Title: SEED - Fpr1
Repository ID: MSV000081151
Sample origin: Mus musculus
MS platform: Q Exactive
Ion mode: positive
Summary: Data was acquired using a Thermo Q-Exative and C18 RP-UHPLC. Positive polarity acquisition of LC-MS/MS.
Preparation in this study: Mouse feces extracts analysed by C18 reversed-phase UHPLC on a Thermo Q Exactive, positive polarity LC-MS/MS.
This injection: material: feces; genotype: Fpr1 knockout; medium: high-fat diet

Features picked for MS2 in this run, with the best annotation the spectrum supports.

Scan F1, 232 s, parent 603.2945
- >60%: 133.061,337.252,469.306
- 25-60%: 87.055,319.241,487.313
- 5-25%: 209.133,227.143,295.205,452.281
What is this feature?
C28H47N2O10S+; most likely C28H46N2O10S as [M+H]+. No structure assigned. Class: Steroids and steroid derivatives.
Structure candidates for C28H46N2O10S [M+H]+, most likely first: 0.12 CC(CCC(=O)NC(CC(N)=O)C(=O)O)C1CCC2C3C(O)CC4CC(OS(=O)(=O)O)CCC4(C)C3CC(O)C12C (in silico) | 0.03 CC(CCC(=O)NC(CC(N)=O)C(=O)O)C1CCC2C3C(OS(=O)(=O)O)CC4CC(O)CCC4(C)C3CC(O)C12C (in silico) | 0.85 something else
Peaks: 87.055 = C3H7N2O+ | 133.061 = C4H9N2O3+ | 227.143 = C16H19O+ | 487.313 = C25H45NO8+•

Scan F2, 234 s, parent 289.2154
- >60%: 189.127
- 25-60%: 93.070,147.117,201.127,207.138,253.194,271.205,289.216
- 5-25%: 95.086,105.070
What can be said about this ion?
The ion is C19H29O2+.
Peaks: 93.070 = C7H9+ | 95.086 = C7H11+ | 105.070 = C8H9+ | 147.117 = C11H15+ | 189.127 = C13H17O+ | 201.127 = C14H17O+ (loss of C5H12O) | 207.138 = C13H19O2+ (loss of C6H10) | 271.205 = C19H27O+ (loss of H2O) | 289.216 = C19H29O2+ precursor

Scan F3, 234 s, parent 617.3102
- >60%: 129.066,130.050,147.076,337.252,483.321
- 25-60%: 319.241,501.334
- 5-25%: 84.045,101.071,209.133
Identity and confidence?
C29H49N2O10S+; most likely C29H48N2O10S as [M+H]+. No structure assigned.
Structure candidates for C29H48N2O10S [M+H]+, most likely first: 0.14 CC(CCC(=O)NC(CCC(N)=O)C(=O)O)C1CCC2C3C(O)CC4CC(OS(=O)(=O)O)CCC4(C)C3CC(O)C12C (in silico) | 0.03 CC(CCC(=O)NC(CCC(N)=O)C(=O)O)C1CCC2C3C(OS(=O)(=O)O)CC4CC(O)CCC4(C)C3CC(O)C12C (in silico) | 0.83 something else
Peaks: 84.045 = C4H6NO+ | 101.071 = C4H9N2O+ | 129.066 = C5H9N2O2+ | 130.050 = C5H8NO3+ | 147.076 = C5H11N2O3+ | 501.334 = C26H49N2O5S+

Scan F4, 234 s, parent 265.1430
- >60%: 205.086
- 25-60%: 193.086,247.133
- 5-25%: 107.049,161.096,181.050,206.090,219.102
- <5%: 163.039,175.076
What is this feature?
The ion is C15H21O4+.
Peaks: 107.049 = C7H7O+ | 161.096 = C11H13O+ | 163.039 = C9H7O3+ | 175.076 = C11H11O2+ (loss of C4H10O2) | 181.050 = C9H9O4+ (loss of C6H12) | 193.086 = C11H13O3+ (loss of C4H8O) | 205.086 = C12H13O3+ (loss of C3H8O) | 219.102 = C13H15O3+ (loss of C2H6O) | 247.133 = C15H19O3+ (loss of H2O)

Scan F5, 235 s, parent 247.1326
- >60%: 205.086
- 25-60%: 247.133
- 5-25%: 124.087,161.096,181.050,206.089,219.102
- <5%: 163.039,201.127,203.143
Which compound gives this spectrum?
The ion is C15H19O3+.
Peaks: 161.096 = C11H13O+ (loss of C4H6O2) | 203.143 = C14H19O+ (loss of CO2) | 205.086 = C12H13O3+ (loss of C3H6) | 219.102 = C13H15O3+ (loss of C2H4) | 247.133 = C15H19O3+ precursor

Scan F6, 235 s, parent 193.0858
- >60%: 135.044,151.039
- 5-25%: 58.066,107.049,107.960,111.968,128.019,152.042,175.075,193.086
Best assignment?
The ion is C11H13O3+.
Peaks: 107.049 = C7H7O+ (loss of C4H6O2) | 135.044 = C8H7O2+ (loss of C3H6O) | 151.039 = C8H7O3+ (loss of C3H6) | 175.075 = C11H11O2+ (loss of H2O) | 193.086 = C11H13O3+ precursor

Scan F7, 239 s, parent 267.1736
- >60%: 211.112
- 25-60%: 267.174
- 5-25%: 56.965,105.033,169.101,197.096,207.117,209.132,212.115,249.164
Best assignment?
The ion is C19H23O+.
Peaks: 105.033 = C7H5O+ | 169.101 = C13H13+ (loss of C6H10O) | 197.096 = C14H13O+ (loss of C5H10) | 207.117 = C16H15+ (loss of C3H8O) | 209.132 = C16H17+ (loss of C3H6O) | 211.112 = C15H15O+ (loss of C4H8) | 249.164 = C19H21+ (loss of H2O) | 267.174 = C19H23O+ precursor

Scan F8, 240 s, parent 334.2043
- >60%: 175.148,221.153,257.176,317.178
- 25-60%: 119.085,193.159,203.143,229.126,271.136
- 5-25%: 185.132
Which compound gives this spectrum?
Best ion formula, uncertain: C16H32NO4S+.
Peaks: 119.085 = C9H11+ | 175.148 = C13H19+ | 185.132 = C14H17+ | 193.159 = C13H21O+ | 203.143 = C14H19O+ | 221.153 = C14H21O2+ | 229.126 = C12H21O2S+ | 271.136 = C14H23O3S+ (loss of C2H9NO) | 317.178 = C16H29O4S+ (loss of NH3)

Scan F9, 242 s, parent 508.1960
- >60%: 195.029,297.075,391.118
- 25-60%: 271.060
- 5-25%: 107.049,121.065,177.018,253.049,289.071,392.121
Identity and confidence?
The ion is C28H30NO8+.
Peaks: 107.049 = C7H7O+ | 121.065 = C8H9O+ | 177.018 = C9H5O4+ | 195.029 = C9H7O5+ | 253.049 = C15H9O4+ | 271.060 = C15H11O5+ | 289.071 = C15H13O6+ | 297.075 = C17H13O5+ | 391.118 = C23H19O6+

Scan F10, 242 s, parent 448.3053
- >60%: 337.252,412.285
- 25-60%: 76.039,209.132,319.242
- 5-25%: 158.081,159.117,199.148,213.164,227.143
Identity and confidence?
The ion is C26H42NO5+.
Peaks: 76.039 = C2H6NO2+ | 158.081 = C7H12NO3+ | 159.117 = C12H15+ | 199.148 = C15H19+ | 209.132 = C16H17+ | 213.164 = C16H21+ | 227.143 = C16H19O+ | 319.242 = C24H31+ | 337.252 = C24H33O+ | 412.285 = C26H38NO3+ (loss of 2 H2O)

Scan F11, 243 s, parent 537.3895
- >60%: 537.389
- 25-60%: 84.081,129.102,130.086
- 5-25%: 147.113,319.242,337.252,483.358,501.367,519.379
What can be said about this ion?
Formula C30H52N2O6, ion [M+H]+. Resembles Lys-CA (CC(CCC(=O)NC(CCCCN)C(=O)O)C1CCC2C3C(O)CC4CC(O)CCC4(C)C3CC(O)C12C) but not peak for peak; possibly an isomer. Alternative with the same formula: Lys-bMCA (CC(CCC(=O)NC(CCCCN)C(=O)O)C1CCC2C3C(O)C(O)C4CC(O)CCC4(C)C3CCC12C).
Peaks: 84.081 = C5H10N+ | 129.102 = C6H13N2O+ | 130.086 = C6H12NO2+ | 147.113 = C6H15N2O2+ | 483.358 = C30H47N2O3+ (loss of 3 H2O) | 501.367 = C30H49N2O4+ (loss of 2 H2O) | 519.379 = C30H51N2O5+ (loss of H2O) | 537.389 = C30H53N2O6+ precursor

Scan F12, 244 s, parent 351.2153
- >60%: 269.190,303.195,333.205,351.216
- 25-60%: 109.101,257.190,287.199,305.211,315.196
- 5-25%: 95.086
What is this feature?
The ion is C20H31O5+. Class: Prenol lipids.
Peaks: 95.086 = C7H11+ | 109.101 = C8H13+ | 257.190 = C18H25O+ (loss of C2H6O4) | 269.190 = C19H25O+ (loss of CH6O4) | 303.195 = C19H27O3+ (loss of CH4O2) | 305.211 = C19H29O3+ (loss of CH2O2) | 315.196 = C20H27O3+ (loss of 2 H2O) | 333.205 = C20H29O4+ (loss of H2O) | 351.216 = C20H31O5+ precursor

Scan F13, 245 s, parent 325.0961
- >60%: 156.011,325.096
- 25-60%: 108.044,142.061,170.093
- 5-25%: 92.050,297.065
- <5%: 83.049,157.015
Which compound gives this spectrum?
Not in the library, but it fragments like sulfacytine (CCn1ccc(NS(=O)(=O)c2ccc(N)cc2)nc1=O) offset by +30.0106 = +CH2O. Formula C13H16N4O4S, [M+H]+. The scaffold is a hypothesis.
Peaks: 92.050 = C6H6N+ | 108.044 = C6H6NO+ | 142.061 = C5H8N3O2+ | 156.011 = C6H6NO2S+ | 170.093 = C7H12N3O2+ | 325.096 = C13H17N4O4S+ precursor

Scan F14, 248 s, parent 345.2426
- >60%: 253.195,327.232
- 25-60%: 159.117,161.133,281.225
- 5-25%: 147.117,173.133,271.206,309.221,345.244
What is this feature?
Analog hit: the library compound | CC1(C(=O)O)CCCC2(C)C1CCC13CC(CCC21)C1(CO)OC31 | [M+H-H2O]+ | delta +28.0313 | +C2H4. That gives C22H33O3+. The formula is firmer than the structure.
Peaks: 147.117 = C11H15+ | 159.117 = C12H15+ | 161.133 = C12H17+ | 173.133 = C13H17+ | 253.195 = C19H25+ (loss of C3H8O3) | 271.206 = C19H27O+ (loss of C3H6O2) | 281.225 = C21H29+ (loss of CH2O2 + H2O) | 309.221 = C22H29O+ (loss of 2 H2O) | 327.232 = C22H31O2+ (loss of H2O) | 345.244 = C22H33O3+ precursor

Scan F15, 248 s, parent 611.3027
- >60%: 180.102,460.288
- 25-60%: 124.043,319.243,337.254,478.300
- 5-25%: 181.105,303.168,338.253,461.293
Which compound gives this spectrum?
Not annotated.

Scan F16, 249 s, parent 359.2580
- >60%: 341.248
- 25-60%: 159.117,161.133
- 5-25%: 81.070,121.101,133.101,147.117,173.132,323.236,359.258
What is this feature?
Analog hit: Muricholic acid | CC(CCC(=O)O)C1CCC2C3C(O)C(O)C4CC(O)CCC4(C)C3CCC12C | [M+H-2H2O]+ | delta -14.0157 | -CH2. That gives C23H35O3+. The scaffold is a hypothesis.
Peaks: 81.070 = C6H9+ | 121.101 = C9H13+ | 133.101 = C10H13+ | 147.117 = C11H15+ | 159.117 = C12H15+ | 161.133 = C12H17+ | 173.132 = C13H17+ | 323.236 = C23H31O+ (loss of 2 H2O) | 341.248 = C23H33O2+ (loss of H2O) | 359.258 = C23H35O3+ precursor

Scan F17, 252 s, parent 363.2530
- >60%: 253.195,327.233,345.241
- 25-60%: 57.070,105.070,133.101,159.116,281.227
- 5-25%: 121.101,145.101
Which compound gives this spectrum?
The ion is C22H35O4+. Class: Steroids and steroid derivatives.
Peaks: 57.070 = C4H9+ | 105.070 = C8H9+ | 121.101 = C9H13+ | 133.101 = C10H13+ | 145.101 = C11H13+ | 159.116 = C12H15+ | 253.195 = C19H25+ | 281.227 = C21H29+ (loss of CH6O4) | 327.233 = C22H31O2+ (loss of 2 H2O) | 345.241 = C22H33O3+ (loss of H2O)

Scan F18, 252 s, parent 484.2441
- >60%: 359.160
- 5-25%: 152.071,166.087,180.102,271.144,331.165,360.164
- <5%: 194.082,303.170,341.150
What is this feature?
C26H34N3O6+; most likely C26H33N3O6 as [M+H]+. No structure assigned. Class: Tetrapyrroles and derivatives.
Peaks: 152.071 = C8H10NO2+ | 166.087 = C9H12NO2+ | 180.102 = C10H14NO2+ | 194.082 = C10H12NO3+ | 271.144 = C16H19N2O2+ | 303.170 = C17H23N2O3+ | 331.165 = C18H23N2O4+ | 359.160 = C19H23N2O5+

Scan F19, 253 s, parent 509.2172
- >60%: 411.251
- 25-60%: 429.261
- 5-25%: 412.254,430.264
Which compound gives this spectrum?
C24H38NaO8S+; most likely C24H38O8S as [M+Na]+. No structure assigned. Class: Steroids and steroid derivatives.
Structure candidates for C24H38O8S [M+Na]+, most likely first: 0.13 CC(CCC(=O)O)C1CCC2C3C(O)CC4CC(OS(=O)(=O)O)CCC4(C)C3CC(=O)C12C (in silico) | 0.13 CC(CCC(=O)O)C1CCC2C3C(OS(=O)(=O)O)CC4CC(=O)CCC4(C)C3CC(O)C12C | 0.03 CC(CCC(=O)O)C1CCC2C3C(=O)CC4CC(O)CCC4(C)C3CC(OS(=O)(=O)O)C12C (in silico) | 0.71 something else
Peaks: 411.251 = C24H36NaO4+ (loss of H2O4S) | 429.261 = C24H38NaO5+ (loss of SO3)

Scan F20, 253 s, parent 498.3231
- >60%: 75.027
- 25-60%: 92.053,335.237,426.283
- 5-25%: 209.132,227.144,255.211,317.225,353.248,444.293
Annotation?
C27H48NO5S+; most likely C27H47NO5S as [M+H]+. No structure assigned. Class: Steroids and steroid derivatives.
Structure candidates for C27H47NO5S [M+H]+, most likely first: 0.14 CSCCNC(=O)CCC(C)C1CCC2C3C(O)C(O)C4CC(O)CCC4(C)C3CC(O)C12C (in silico) | 0.03 CSCCNC(=O)CCC(C)C1CCC2C3C(O)CC4(O)CC(O)CCC4(C)C3CC(O)C12C (in silico) | 0.83 something else
Peaks: 75.027 = C3H7S+ | 92.053 = C3H10NS+ | 209.132 = C16H17+ | 227.144 = C16H19O+ | 255.211 = C19H27+ | 317.225 = C24H29+ | 335.237 = C24H31O+ | 353.248 = C24H33O2+ | 426.283 = C27H40NOS+ (loss of H8O4) | 444.293 = C27H42NO2S+ (loss of 3 H2O)

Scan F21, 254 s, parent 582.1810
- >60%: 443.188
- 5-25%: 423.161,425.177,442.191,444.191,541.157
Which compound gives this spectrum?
Not annotated.

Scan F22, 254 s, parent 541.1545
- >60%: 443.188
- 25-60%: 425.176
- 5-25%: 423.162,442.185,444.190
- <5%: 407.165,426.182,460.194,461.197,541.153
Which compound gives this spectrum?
Not annotated.

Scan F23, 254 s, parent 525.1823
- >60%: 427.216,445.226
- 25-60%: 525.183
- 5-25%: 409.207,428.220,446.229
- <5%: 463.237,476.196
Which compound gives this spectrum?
Not annotated.

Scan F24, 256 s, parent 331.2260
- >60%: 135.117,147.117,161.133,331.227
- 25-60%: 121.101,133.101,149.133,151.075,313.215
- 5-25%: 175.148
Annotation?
The ion is C21H31O3+. Class: Steroids and steroid derivatives.
Peaks: 121.101 = C9H13+ | 133.101 = C10H13+ | 135.117 = C10H15+ | 147.117 = C11H15+ | 149.133 = C11H17+ | 151.075 = C9H11O2+ | 161.133 = C12H17+ | 175.148 = C13H19+ | 313.215 = C21H29O2+ (loss of H2O) | 331.227 = C21H31O3+ precursor

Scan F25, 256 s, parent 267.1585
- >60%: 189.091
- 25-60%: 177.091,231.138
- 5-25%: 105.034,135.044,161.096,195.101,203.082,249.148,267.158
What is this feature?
C15H23O4+; most likely C15H22O4 as [M+H]+. No structure assigned.
Peaks: 105.034 = C7H5O+ | 135.044 = C8H7O2+ | 161.096 = C11H13O+ | 177.091 = C11H13O2+ (loss of C4H10O2) | 189.091 = C12H13O2+ (loss of C3H10O2) | 195.101 = C11H15O3+ (loss of C4H8O) | 231.138 = C15H19O2+ (loss of 2 H2O) | 249.148 = C15H21O3+ (loss of H2O) | 267.158 = C15H23O4+ precursor

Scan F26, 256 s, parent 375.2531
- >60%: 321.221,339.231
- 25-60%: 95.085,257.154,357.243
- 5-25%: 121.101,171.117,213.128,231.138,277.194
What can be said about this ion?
The ion is C23H35O4+. Class: Steroids and steroid derivatives.
Structure candidates, most likely first: 0.40 CC(CC(=O)O)C1CCC2C3C(=O)CC4CC(O)CCC4(C)C3CC(O)C12C as [M+H-H2O]+ | 0.07 CC12CCC(O)CC1CCC1C2CC(O)C2(C)C(C3=CC(=O)OC3)CCC12 as [M+H]+ | 0.04 Digitoxigenin, CC12CCC(O)CC1CCC1C2CCC2(C)C(C3=CC(=O)OC3)CCC12O as [M+H]+ | 0.03 CC12CCC(O)CC1CC(=O)C1C2CC(O)C2(C)C(CCCC(=O)O)CCC12 as [M+H-H2O]+ | 0.46 something else
Peaks: 95.085 = C7H11+ | 121.101 = C9H13+ | 171.117 = C13H15+ | 213.128 = C15H17O+ | 231.138 = C15H19O2+ | 257.154 = C17H21O2+ | 321.221 = C23H29O+ (loss of 3 H2O) | 339.231 = C23H31O2+ (loss of 2 H2O) | 357.243 = C23H33O3+ (loss of H2O)

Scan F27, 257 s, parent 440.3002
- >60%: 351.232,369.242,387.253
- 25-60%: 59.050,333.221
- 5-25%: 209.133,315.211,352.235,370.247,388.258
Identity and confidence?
C24H42NO6+; most likely C24H38O6 as [M+NH4]+. No structure assigned. Class: Steroids and steroid derivatives.
Structure candidates for C24H38O6 [M+NH4]+, most likely first: 0.15 CC(CCC(=O)O)C1CCC2C3C(=O)C(O)C4CC(O)CCC4(C)C3CC(O)C12C | 0.11 CC(CCC(=O)O)C1CCC2C3C(O)CC4CC(O)CCC4(C)C3C(=O)C(O)C12C | 0.05 CC(CCC(=O)O)C1CCC2C3C(O)CC4CC(=O)C(O)CC4(C)C3CC(O)C12C | 0.69 something else
Peaks: 59.050 = C3H7O+ | 209.133 = C16H17+ | 351.232 = C24H31O2+ (loss of H11NO4) | 369.242 = C24H33O3+ (loss of H9NO3) | 387.253 = C24H35O4+ (loss of 2 H2O + NH3)

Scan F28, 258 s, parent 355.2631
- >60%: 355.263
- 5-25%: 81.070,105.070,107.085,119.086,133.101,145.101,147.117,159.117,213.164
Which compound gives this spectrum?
The ion is C24H35O2+. Class: Steroids and steroid derivatives. Possibly formed in the source.
Peaks: 81.070 = C6H9+ | 105.070 = C8H9+ | 107.085 = C8H11+ | 119.086 = C9H11+ | 133.101 = C10H13+ | 145.101 = C11H13+ | 147.117 = C11H15+ | 159.117 = C12H15+ | 213.164 = C16H21+ | 355.263 = C24H35O2+ precursor

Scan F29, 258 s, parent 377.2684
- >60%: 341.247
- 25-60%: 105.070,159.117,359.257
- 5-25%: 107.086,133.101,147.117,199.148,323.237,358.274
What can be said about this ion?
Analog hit: cholic acid | CC(CCC(=O)O)C1CCC2C3C(O)CC4CC(O)CCC4(C)C3CC(O)C12C | [M+H-H2O]+ | delta -14.0157 | -CH2. Ion formula C23H37O4+. The formula is firmer than the structure.
Peaks: 105.070 = C8H9+ | 107.086 = C8H11+ | 133.101 = C10H13+ | 147.117 = C11H15+ | 159.117 = C12H15+ | 199.148 = C15H19+ | 323.237 = C23H31O+ (loss of 3 H2O) | 341.247 = C23H33O2+ (loss of 2 H2O) | 359.257 = C23H35O3+ (loss of H2O)

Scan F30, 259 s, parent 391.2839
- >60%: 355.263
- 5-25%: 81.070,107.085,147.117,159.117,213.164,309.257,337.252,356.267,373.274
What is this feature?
Neutral formula C24H40O5 ([M+H-H2O]+); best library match cholic acid, SMILES CC(CCC(=O)O)C1CCC2C3C(O)CC4CC(O)CCC4(C)C3CC(O)C12C. The isomer 1,3,12-Trihydroxycholan-24-oic acid (CC(CCC(=O)O)C1CCC2C3CCC4CC(O)CC(O)C4(C)C3CC(O)C12C) fits about as well.
Peaks: 81.070 = C6H9+ | 107.085 = C8H11+ | 147.117 = C11H15+ | 159.117 = C12H15+ | 213.164 = C16H21+ | 309.257 = C23H33+ (loss of CH6O4) | 337.252 = C24H33O+ (loss of 3 H2O) | 355.263 = C24H35O2+ (loss of 2 H2O) | 373.274 = C24H37O3+ (loss of H2O)

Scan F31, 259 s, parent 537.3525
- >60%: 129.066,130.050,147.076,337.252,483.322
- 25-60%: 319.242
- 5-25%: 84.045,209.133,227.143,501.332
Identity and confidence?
Neutral formula C29H48N2O7 ([M+H]+); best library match Gln-CA, SMILES CC(CCC(=O)NC(CCC(N)=O)C(=O)O)C1CCC2C3C(O)CC4CC(O)CCC4(C)C3CC(O)C12C. Alternative with the same formula: Gln-aMCA (CC(CCC(=O)NC(CCC(N)=O)C(=O)O)C1CCC2C3C(O)C(O)C4CC(O)CCC4(C)C3CCC12C).
Peaks: 84.045 = C4H6NO+ | 129.066 = C5H9N2O2+ | 130.050 = C5H8NO3+ | 147.076 = C5H11N2O3+ | 209.133 = C16H17+ | 227.143 = C16H19O+ | 483.322 = C29H43N2O4+ (loss of 3 H2O) | 501.332 = C29H45N2O5+ (loss of 2 H2O)

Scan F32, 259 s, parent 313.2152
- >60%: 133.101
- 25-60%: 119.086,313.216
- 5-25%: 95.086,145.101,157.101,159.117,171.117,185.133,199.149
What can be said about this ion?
The ion is C21H29O2+.
Peaks: 95.086 = C7H11+ | 119.086 = C9H11+ | 133.101 = C10H13+ | 145.101 = C11H13+ | 157.101 = C12H13+ | 159.117 = C12H15+ | 171.117 = C13H15+ | 185.133 = C14H17+ | 199.149 = C15H19+ | 313.216 = C21H29O2+ precursor

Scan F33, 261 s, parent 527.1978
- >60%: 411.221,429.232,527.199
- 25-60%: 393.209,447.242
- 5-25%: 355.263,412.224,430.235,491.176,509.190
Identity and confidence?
Unknown.

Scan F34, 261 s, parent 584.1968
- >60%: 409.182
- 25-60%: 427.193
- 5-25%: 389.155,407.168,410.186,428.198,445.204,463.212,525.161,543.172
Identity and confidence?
No confident match or formula.

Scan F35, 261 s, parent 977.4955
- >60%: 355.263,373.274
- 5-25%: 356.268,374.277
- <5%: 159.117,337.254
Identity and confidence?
The ion is C48H81O16S2+. Class: Steroids and steroid derivatives.
Structure candidates for C24H40O8S [2M+H]+, most likely first: 0.13 Cholic acid 3-sulfate, CC(CCC(=O)O)C1CCC2C3C(O)CC4CC(OS(=O)(=O)O)CCC4(C)C3CC(O)C12C | 0.87 something else
Peaks: 355.263 = C24H35O2+ | 373.274 = C24H37O3+

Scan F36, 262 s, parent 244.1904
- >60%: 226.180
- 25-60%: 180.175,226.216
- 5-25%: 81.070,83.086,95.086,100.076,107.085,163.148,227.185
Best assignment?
C13H26NO3+; most likely C13H25NO3 as [M+H]+. No structure assigned. Class: Fatty Acyls.
Structure candidates for C13H25NO3 [M+H]+, most likely first: 0.21 13-amino-13-oxotridecanoic acid, NC(=O)CCCCCCCCCCCC(=O)O (in silico) | 0.79 something else
Peaks: 81.070 = C6H9+ | 83.086 = C6H11+ | 95.086 = C7H11+ | 100.076 = C5H10NO+ | 107.085 = C8H11+ | 163.148 = C12H19+ (loss of CH7NO3) | 180.175 = C12H22N+ (loss of CH2O2 + H2O) | 226.180 = C13H24NO2+ (loss of H2O)

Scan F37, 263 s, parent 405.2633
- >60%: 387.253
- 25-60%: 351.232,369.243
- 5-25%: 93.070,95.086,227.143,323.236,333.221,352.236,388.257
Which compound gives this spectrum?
C24H37O5+; most likely C24H36O5 as [M+H]+. No structure assigned. Class: Steroids and steroid derivatives.
Structure candidates for C24H36O5 [M+H]+, most likely first: 0.15 12alpha-hydroxy-3,7-diketocholanic acid, CC(CCC(=O)O)C1CCC2C3C(=O)CC4CC(=O)CCC4(C)C3CC(O)C12C | 0.09 3alpha,12alpha-Dihydroxy-6-oxo-5beta-chol-7-en-24-oic Acid, CC(CCC(=O)O)C1CCC2C3=CC(=O)C4CC(O)CCC4(C)C3CC(O)C21C | 0.04 6,7-diketolithocholic acid, CC(CCC(=O)O)C1CCC2C3C(=O)C(=O)C4CC(O)CCC4(C)C3CCC12C | 0.04 3alpha-Hydroxy-1,7-dioxo-5beta-cholan-24-oic Acid, CC(CCC(=O)O)C1CCC2C3C(=O)CC4CC(O)CC(=O)C4(C)C3CCC12C | 0.03 2beta,3beta-Dihydroxy-6-oxo-5alpha-chol-7-en-24-oic acid, CC(CCC(=O)O)C1CCC2C3=CC(=O)C4CC(O)C(O)CC4(C)C3CCC21C | 0.65 something else
Peaks: 93.070 = C7H9+ | 95.086 = C7H11+ | 227.143 = C16H19O+ | 323.236 = C23H31O+ (loss of CH6O4) | 333.221 = C24H29O+ (loss of H8O4) | 351.232 = C24H31O2+ (loss of 3 H2O) | 369.243 = C24H33O3+ (loss of 2 H2O) | 387.253 = C24H35O4+ (loss of H2O)

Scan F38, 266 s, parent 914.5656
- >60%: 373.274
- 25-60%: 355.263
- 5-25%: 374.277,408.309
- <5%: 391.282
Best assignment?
Not annotated.
